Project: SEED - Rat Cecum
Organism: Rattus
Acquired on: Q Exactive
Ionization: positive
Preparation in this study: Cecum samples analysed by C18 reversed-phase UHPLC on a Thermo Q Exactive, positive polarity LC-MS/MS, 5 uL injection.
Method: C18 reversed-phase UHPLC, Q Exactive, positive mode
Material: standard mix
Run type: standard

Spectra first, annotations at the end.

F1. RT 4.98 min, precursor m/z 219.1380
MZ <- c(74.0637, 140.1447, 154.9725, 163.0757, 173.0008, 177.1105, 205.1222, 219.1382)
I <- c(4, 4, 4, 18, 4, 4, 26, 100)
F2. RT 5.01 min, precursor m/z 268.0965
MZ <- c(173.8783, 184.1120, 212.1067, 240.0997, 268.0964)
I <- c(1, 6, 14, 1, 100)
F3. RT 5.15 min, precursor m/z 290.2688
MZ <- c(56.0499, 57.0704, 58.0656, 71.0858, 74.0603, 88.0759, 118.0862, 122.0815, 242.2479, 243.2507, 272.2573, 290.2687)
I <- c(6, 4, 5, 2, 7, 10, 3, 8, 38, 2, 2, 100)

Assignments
F1 (219.1380): The ion is C14H19O2+.
Peak assignments: m/z 219.1382 C14H19O2+ precursor | m/z 205.1222 C13H17O2+ | m/z 163.0757 C10H11O2+
F2 (268.0965): The ion is C16H14NO3+.
Peak assignments: m/z 268.0964 C16H14NO3+ precursor | m/z 212.1067 C14H14NO+ | m/z 184.1120 C13H14N+
Candidates, with the chance of each: Coumarin 343, O=C(O)c1cc2cc3c4c(c2oc1=O)CCCN4CCC3 as [M+H-H2O]+: 0.30 | Cc1cc(=O)oc2c1c(=O)n1c3c(cccc23)CCC1 as [M+H]+: 0.04 | not listed: 0.66
F3 (290.2688): Ion C16H36NO3+, likely [M+H]+ of C16H35NO3; structure open.
Peak assignments: m/z 290.2687 C16H36NO3+ precursor | m/z 272.2573 C16H34NO2+ | m/z 242.2479 C15H32NO+ | m/z 122.0815 C4H12NO3+ | m/z 118.0862 C5H12NO2+ | m/z 88.0759 C4H10NO+ | m/z 74.0603 C3H8NO+ | m/z 71.0858 C5H11+ | m/z 58.0656 C3H8N+ | m/z 57.0704 C4H9+ | m/z 56.0499 C3H6N+
Candidates for C16H35NO3 [M+H]+, with the chance of each: N,N-bis(2-hydroxyethyl)dodecan-1-amine oxide, CCCCCCCCCCCC[N+]([O-])(CCO)CCO: 0.49 | not listed: 0.51
